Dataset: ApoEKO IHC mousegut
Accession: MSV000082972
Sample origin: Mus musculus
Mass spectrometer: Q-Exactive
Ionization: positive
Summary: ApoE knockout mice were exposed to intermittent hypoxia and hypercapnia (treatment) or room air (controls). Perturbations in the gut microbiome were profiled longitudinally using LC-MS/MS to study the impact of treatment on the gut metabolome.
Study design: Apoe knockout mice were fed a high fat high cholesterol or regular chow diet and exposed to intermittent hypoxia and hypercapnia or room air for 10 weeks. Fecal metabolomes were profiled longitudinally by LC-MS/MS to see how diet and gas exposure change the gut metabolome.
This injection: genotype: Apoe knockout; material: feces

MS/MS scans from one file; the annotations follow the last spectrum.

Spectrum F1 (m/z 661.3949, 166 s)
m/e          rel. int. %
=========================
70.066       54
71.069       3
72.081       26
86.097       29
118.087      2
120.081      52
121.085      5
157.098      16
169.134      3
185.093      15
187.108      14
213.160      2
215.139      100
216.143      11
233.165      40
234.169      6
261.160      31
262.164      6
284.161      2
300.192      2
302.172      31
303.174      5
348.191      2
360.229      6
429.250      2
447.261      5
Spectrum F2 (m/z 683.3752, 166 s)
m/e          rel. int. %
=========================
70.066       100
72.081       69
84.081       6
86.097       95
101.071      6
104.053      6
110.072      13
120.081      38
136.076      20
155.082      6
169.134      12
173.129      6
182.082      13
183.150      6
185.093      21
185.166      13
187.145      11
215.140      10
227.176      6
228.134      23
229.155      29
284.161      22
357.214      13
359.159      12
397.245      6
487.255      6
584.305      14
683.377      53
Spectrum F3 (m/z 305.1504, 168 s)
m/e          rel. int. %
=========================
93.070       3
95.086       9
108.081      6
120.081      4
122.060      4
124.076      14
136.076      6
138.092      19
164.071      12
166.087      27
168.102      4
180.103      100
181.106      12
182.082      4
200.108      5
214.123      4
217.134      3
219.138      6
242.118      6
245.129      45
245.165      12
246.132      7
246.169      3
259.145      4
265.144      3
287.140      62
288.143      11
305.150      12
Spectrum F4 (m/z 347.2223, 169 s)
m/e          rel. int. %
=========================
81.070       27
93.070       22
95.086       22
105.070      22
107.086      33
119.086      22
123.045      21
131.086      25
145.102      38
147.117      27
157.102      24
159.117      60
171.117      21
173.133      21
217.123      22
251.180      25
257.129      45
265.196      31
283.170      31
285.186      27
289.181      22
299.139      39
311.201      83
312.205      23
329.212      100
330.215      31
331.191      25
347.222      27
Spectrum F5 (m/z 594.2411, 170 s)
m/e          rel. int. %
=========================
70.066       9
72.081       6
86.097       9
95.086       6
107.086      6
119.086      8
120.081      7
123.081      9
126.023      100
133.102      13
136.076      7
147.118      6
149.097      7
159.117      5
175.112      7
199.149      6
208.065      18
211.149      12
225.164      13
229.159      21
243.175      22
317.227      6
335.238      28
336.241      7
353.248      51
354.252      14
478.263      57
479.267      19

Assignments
F1 (661.3949): Fragments: 215.139 C10H19N2O3+, 120.081 C8H10N+, 70.066 C4H8N+. Likely formula C33H52N6O8 ([M+H]+, ion C33H53N6O8+). Class: Polypeptides.
Possible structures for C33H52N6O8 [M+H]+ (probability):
  CC(C)CC(NC(=O)C(N)Cc1ccccc1)C(=O)NC(C(=O)NC(CO)C(=O)N1CCCC1C(=O)NC(C(=O)O)C(C)C)C(C)C (in silico): 14%
  other: 86%
F2 (683.3752): Likely formula C33H52N6O8 ([M+Na]+, ion C33H52N6NaO8+). Class: Polypeptides. This ion alone may not settle the call.
F3 (305.1504): Main product ions: 287.140 C16H19N2O3+, 245.129 C14H17N2O2+, 180.103 C10H14NO2+. The ion is C16H21N2O4+.
F4 (347.2223): Fragment formulas: 329.212 C21H29O3+, 311.201 C21H27O2+, 159.117 C12H15+. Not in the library, but it fragments like Digitoxigenin (CC12CCC(O)CC1CCC1C2CCC2(C)C(C3=CC(=O)OC3)CCC12O) offset by -28.0313 = -C2H4. That gives C21H30O4 ([M+H]+). The formula is firmer than the structure.
F5 (594.2411): Likely formula C26H43NO10S2 ([M+H]+, ion C26H44NO10S2+). Class: Steroids and steroid derivatives.
Possible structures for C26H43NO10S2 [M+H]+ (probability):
  CC(CCC(=O)NCCS(=O)(=O)O)C1CCC2C3C(OS(=O)(=O)O)CC4CC(=O)CCC4(C)C3CC(O)C12C (in silico): 8%
  CC(CCC(=O)NCCS(=O)(=O)O)C1CCC2C3C(O)C=C4CC(OS(=O)(=O)O)CCC4(C)C3CC(O)C12C: 7%
  CC(CCC(=O)NCCS(=O)(=O)O)C1CCC2C3C(O)CC4CC(=O)CCC4(C)C3CC(OS(=O)(=O)O)C12C (in silico): 6%
  other: 79%
